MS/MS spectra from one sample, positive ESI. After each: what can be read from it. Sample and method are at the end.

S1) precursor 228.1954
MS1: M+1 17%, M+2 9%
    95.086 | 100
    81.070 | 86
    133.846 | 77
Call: Ion formula C13H26NO2+; adduct and structure open. Retention time: 322 s. CE 50.
Fragment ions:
- 81.070 C6H9+
- 95.086 C7H11+

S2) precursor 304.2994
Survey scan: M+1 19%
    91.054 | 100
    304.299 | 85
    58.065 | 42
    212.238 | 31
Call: Benzododecinium, CCCCCCCCCCCC[N+](C)(C)Cc1ccccc1 or a close isomer (C21H38N, [M]+). Class: Benzene and substituted derivatives. Retention time: 319 s. CE 50.
Chance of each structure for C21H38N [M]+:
- Benzododecinium, CCCCCCCCCCCC[N+](C)(C)Cc1ccccc1 97%
- something else 3%
Fragment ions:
- 58.065 C3H8N+
- 91.054 C7H7+
- 212.238 C14H30N+ loss of C7H8
- 304.299 C21H38N+ precursor

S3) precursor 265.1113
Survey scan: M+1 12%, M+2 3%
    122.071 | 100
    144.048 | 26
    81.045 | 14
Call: Ion formula C12H17N4OS+; adduct and structure open. Class: Diazines. Retention time: 321 s. CE 50.
Fragment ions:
- 81.045 C4H5N2+
- 122.071 C6H8N3+
- 144.048 C6H10NOS+

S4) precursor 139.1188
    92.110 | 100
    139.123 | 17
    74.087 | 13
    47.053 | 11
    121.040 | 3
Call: No confident match or formula. Retention time: 322 s. CE 50.

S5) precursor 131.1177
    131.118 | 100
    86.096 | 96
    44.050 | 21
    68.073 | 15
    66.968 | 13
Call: Likely formula C6H14N2O ([M+H]+, ion C6H15N2O+). Class: Carboxylic acids and derivatives. Retention time: 319 s. CE 50.
Chance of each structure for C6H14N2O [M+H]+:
- 2-(ethylamino)butanamide, CCNC(CC)C(N)=O 10%
- isoleucinamide, CCC(C)C(N)C(N)=O 6%
- CC(C)CC(N)C(N)=O 5%
- something else 79%
Fragment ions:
- 44.050 C2H6N+ loss of C4H9NO
- 86.096 C5H12N+ loss of CH3NO
- 131.118 C6H15N2O+ precursor

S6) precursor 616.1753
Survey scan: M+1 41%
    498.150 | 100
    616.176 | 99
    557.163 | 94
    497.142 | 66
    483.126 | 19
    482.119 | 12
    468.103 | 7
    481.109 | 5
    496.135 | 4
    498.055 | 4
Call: No annotation. Retention time: 322 s. CE 50.

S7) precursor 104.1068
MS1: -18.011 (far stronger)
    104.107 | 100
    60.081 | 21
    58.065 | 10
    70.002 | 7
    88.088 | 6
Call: Ion formula C5H14NO+; adduct and structure open. Class: Organonitrogen compounds. Retention time: 319 s. CE 50.
Fragment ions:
- 58.065 C3H8N+ loss of C2H6O
- 60.081 C3H10N+ loss of C2H4O
- 104.107 C5H14NO+ precursor

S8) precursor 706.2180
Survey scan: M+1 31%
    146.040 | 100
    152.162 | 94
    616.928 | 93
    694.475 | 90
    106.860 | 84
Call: Unassigned. Retention time: 319 s. CE 50.

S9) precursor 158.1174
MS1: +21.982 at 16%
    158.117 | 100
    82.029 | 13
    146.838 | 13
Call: Ion formula C8H16NO2+; adduct and structure open. Another ion of the same compound would help confirm this. Retention time: 319 s. CE 50.
Fragment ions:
- 82.029 C4H4NO+ loss of C4H12O
- 158.117 C8H16NO2+ precursor

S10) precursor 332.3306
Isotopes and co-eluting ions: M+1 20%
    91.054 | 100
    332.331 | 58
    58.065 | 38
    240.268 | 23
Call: Ion formula C23H42N+; adduct and structure open. Class: Benzene and substituted derivatives. Retention time: 319 s. CE 50.
Fragment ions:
- 58.065 C3H8N+
- 91.054 C7H7+
- 240.268 C16H34N+ loss of C7H8
- 332.331 C23H42N+ precursor

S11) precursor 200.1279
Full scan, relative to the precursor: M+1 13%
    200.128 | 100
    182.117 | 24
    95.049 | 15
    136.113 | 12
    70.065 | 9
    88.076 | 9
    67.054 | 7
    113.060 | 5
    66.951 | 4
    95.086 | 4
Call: Likely formula C10H17NO3 ([M+H]+, ion C10H18NO3+). Retention time: 316 s. CE 50.
Fragment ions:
- 67.054 C5H7+
- 70.065 C4H8N+
- 88.076 C4H10NO+
- 95.049 C6H7O+
- 95.086 C7H11+
- 113.060 C6H9O2+ loss of C4H9NO
- 136.113 C9H14N+ loss of CH2O2 + H2O
- 182.117 C10H16NO2+ loss of H2O
- 200.128 C10H18NO3+ precursor

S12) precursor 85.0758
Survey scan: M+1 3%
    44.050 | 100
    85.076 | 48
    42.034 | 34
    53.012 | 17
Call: Ion formula C4H9N2+; adduct and structure open. Retention time: 322 s. CE 50.
Fragment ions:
- 42.034 C2H4N+ loss of C2H5N
- 44.050 C2H6N+ loss of C2H3N
- 85.076 C4H9N2+ precursor

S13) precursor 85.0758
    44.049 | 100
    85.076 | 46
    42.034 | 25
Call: Ion formula C4H9N2+; adduct and structure open. Retention time: 316 s. CE 50.
Fragment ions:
- 42.034 C2H4N+ loss of C2H5N
- 44.049 C2H6N+ loss of C2H3N
- 85.076 C4H9N2+ precursor

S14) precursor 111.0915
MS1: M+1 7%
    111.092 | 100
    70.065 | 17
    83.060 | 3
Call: Ion formula C6H11N2+; adduct and structure open. Retention time: 320 s. CE 50.
Fragment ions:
- 70.065 C4H8N+ loss of C2H3N
- 83.060 C4H7N2+ loss of C2H4
- 111.092 C6H11N2+ precursor

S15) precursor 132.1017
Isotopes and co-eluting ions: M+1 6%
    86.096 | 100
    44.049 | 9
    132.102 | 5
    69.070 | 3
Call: Tentative: Leucine (C6H13NO2, [M+H]+), CC(C)CC(N)C(=O)O, or a close isomer. Ambiguous: Norleucine (CCCCC(N)C(=O)O) fits too. Class: Carboxylic acids and derivatives. Retention time: 320 s. CE 50.
Fragment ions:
- 44.049 C2H6N+ loss of C4H8O2
- 69.070 C5H9+ loss of CH5NO2
- 86.096 C5H12N+ loss of CH2O2
- 132.102 C6H14NO2+ precursor

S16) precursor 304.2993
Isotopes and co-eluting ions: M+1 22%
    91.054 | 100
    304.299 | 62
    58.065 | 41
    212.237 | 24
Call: Benzododecinium, CCCCCCCCCCCC[N+](C)(C)Cc1ccccc1 or a close isomer (C21H38N, [M]+). Class: Benzene and substituted derivatives. Retention time: 323 s. CE 50.
Chance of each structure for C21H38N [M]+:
- Benzododecinium, CCCCCCCCCCCC[N+](C)(C)Cc1ccccc1 97%
- something else 3%
Fragment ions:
- 58.065 C3H8N+
- 91.054 C7H7+
- 212.237 C14H30N+ loss of C7H8
- 304.299 C21H38N+ precursor

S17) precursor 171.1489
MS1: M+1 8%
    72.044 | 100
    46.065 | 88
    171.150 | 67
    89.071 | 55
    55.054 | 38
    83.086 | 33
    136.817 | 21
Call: [M+H]+ of C9H18N2O: 3-Cyclohexyl-1,1-dimethylurea, CN(C)C(=O)NC1CCCCC1. Class: Organic carbonic acids and derivatives. Retention time: 318 s. CE 50.
Chance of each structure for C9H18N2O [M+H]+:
- 3-Cyclohexyl-1,1-dimethylurea, CN(C)C(=O)NC1CCCCC1 92%
- something else 8%
Fragment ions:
- 46.065 C2H8N+
- 55.054 C4H7+
- 72.044 C3H6NO+ loss of C6H13N
- 83.086 C6H11+ (piece *C1CCCCC1)
- 89.071 C3H9N2O+ loss of C6H10
- 171.150 C9H19N2O+ precursor

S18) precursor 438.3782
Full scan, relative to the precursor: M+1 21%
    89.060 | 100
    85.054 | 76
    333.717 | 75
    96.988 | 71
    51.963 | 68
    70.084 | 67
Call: No confident match or formula. Retention time: 323 s. CE 50.

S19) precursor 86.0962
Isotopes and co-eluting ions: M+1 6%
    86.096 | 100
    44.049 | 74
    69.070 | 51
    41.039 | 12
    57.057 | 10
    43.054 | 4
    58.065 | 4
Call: Ion formula C5H12N+; adduct and structure open. Retention time: 323 s. CE 50.
Fragment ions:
- 41.039 C3H5+ loss of C2H7N
- 43.054 C3H7+ loss of C2H5N
- 44.049 C2H6N+ loss of C3H6
- 58.065 C3H8N+ loss of C2H4
- 69.070 C5H9+ loss of NH3
- 86.096 C5H12N+ precursor

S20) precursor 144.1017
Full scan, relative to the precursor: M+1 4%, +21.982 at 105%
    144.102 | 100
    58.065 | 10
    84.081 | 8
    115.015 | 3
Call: Ion formula C7H14NO2+; adduct and structure open. Retention time: 322 s. CE 50.
Fragment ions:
- 58.065 C3H8N+ loss of C4H6O2
- 84.081 C5H10N+ loss of C2H4O2
- 144.102 C7H14NO2+ precursor

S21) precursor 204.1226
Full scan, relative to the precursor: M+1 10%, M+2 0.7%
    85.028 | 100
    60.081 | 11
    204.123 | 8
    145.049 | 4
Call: Acetylcarnitine, C9H17NO4, [M+H]+, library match (level 2). SMILES CC(=O)OC(CC(=O)[O-])C[N+](C)(C)C In shorthand, CAR 2:0. Retention time: 320 s. CE 50.
Fragment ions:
- 60.081 C3H10N+ protonated trimethylamine
- 85.028 C4H5O2+ acylcarnitine marker
- 145.049 C6H9O4+ loss of C3H9N
- 204.123 C9H18NO4+ precursor

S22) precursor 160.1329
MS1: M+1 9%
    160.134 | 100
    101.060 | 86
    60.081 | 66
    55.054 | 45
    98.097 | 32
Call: Ion formula C8H18NO2+; adduct and structure open. Retention time: 318 s. CE 50.
Fragment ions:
- 55.054 C4H7+
- 60.081 C3H10N+
- 98.097 C6H12N+ loss of C2H6O2
- 101.060 C5H9O2+ loss of C3H9N
- 160.134 C8H18NO2+ precursor

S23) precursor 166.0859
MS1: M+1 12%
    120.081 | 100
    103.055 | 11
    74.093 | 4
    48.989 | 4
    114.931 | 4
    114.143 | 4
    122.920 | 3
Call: Likely formula C9H11NO2 ([M+H]+, ion C9H12NO2+). Retention time: 317 s. CE 50.
Chance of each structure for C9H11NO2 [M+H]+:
- Phenylalanine, NC(Cc1ccccc1)C(=O)O 37%
- something else 63%
Fragment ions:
- 103.055 C8H7+ loss of CH5NO2
- 120.081 C8H10N+ loss of CH2O2

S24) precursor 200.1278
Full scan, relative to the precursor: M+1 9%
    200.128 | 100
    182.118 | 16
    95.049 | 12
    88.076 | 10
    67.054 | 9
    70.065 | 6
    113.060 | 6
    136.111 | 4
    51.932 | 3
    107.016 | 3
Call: Likely formula C10H17NO3 ([M+H]+, ion C10H18NO3+). Retention time: 321 s. CE 50.
Fragment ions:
- 67.054 C5H7+
- 70.065 C4H8N+
- 88.076 C4H10NO+
- 95.049 C6H7O+
- 113.060 C6H9O2+ loss of C4H9NO
- 136.111 C9H14N+ loss of CH2O2 + H2O
- 182.118 C10H16NO2+ loss of H2O
- 200.128 C10H18NO3+ precursor

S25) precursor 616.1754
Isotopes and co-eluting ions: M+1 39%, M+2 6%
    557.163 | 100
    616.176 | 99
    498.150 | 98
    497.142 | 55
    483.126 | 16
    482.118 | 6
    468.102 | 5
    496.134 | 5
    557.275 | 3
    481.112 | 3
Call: No annotation. Retention time: 318 s. CE 50.

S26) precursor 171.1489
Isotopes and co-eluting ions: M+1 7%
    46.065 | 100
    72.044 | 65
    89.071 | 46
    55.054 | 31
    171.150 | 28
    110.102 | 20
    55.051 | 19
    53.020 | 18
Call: Likely formula C9H18N2O ([M+H]+, ion C9H19N2O+). Class: Organic carbonic acids and derivatives. Retention time: 322 s. CE 50.
Chance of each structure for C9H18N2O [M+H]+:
- 3-Cyclohexyl-1,1-dimethylurea, CN(C)C(=O)NC1CCCCC1 30%
- something else 70%
Fragment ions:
- 46.065 C2H8N+
- 55.054 C4H7+
- 72.044 C3H6NO+ loss of C6H13N
- 89.071 C3H9N2O+ loss of C6H10
- 171.150 C9H19N2O+ precursor

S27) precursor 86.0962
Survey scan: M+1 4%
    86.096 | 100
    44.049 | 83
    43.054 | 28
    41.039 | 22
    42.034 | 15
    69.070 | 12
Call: Ion formula C5H12N+; adduct and structure open. Possibly formed in the source. Retention time: 319 s. CE 50.
Fragment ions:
- 41.039 C3H5+ loss of C2H7N
- 42.034 C2H4N+ loss of C3H8
- 43.054 C3H7+ loss of C2H5N
- 44.049 C2H6N+ loss of C3H6
- 69.070 C5H9+ loss of NH3
- 86.096 C5H12N+ precursor

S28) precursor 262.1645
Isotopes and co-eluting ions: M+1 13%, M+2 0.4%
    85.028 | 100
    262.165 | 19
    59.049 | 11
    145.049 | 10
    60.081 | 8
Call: CAR 5:0;O, C12H23NO5, [M+H]+; acylcarnitine by its class-specific fragments. Retention time: 316 s. CE 50.
Fragment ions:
- 59.049 C3H7O+
- 60.081 C3H10N+
- 85.028 C4H5O2+
- 145.049 C6H9O4+
- 262.165 C12H24NO5+ precursor

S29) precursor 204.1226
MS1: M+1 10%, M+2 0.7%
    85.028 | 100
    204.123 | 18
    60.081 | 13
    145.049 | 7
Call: Putatively Acetylcarnitine (C9H17NO4, [M+H]+): CC(=O)OC(CC(=O)[O-])C[N+](C)(C)C Shorthand CAR 2:0. Class: Lipids and lipid-like molecules / Fatty Acyls. Retention time: 316 s. CE 50.
Fragment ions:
- 60.081 C3H10N+ protonated trimethylamine
- 85.028 C4H5O2+ acylcarnitine marker
- 145.049 C6H9O4+ loss of C3H9N
- 204.123 C9H18NO4+ precursor

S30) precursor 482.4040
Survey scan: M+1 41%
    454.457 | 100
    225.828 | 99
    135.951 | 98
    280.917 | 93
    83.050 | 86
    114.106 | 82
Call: No confident match or formula. Retention time: 315 s. CE 50.

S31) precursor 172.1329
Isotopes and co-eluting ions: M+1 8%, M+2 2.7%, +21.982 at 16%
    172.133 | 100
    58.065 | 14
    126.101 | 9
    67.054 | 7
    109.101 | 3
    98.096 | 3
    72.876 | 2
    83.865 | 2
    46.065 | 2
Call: Ion formula C9H18NO2+; adduct and structure open. Retention time: 322 s. CE 50.
Fragment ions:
- 46.065 C2H8N+
- 58.065 C3H8N+
- 67.054 C5H7+
- 98.096 C6H12N+ loss of C3H6O2
- 109.101 C8H13+ loss of CH5NO2
- 172.133 C9H18NO2+ precursor

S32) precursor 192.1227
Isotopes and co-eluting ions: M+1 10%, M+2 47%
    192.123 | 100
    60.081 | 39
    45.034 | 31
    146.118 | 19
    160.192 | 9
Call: Ion formula C8H18NO4+; adduct and structure open. Retention time: 320 s. CE 50.
Fragment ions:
- 45.034 C2H5O+
- 60.081 C3H10N+
- 146.118 C7H16NO2+ loss of CH2O2
- 192.123 C8H18NO4+ precursor

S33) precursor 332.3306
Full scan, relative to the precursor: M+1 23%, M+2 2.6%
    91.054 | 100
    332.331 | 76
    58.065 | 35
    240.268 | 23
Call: Benzyl-dimethyl-tetradecylammonium, CCCCCCCCCCCCCC[N+](C)(C)Cc1ccccc1 or a close isomer (C23H42N, [M]+). Retention time: 323 s. CE 50.
Chance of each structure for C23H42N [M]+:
- Benzyl-dimethyl-tetradecylammonium, CCCCCCCCCCCCCC[N+](C)(C)Cc1ccccc1 97%
- something else 3%
Fragment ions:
- 58.065 C3H8N+
- 91.054 C7H7+
- 240.268 C16H34N+ loss of C7H8
- 332.331 C23H42N+ precursor

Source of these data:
Mass spectrometer: Thermo Orbitrap Exploris 240
Run type: pooled QC
Sample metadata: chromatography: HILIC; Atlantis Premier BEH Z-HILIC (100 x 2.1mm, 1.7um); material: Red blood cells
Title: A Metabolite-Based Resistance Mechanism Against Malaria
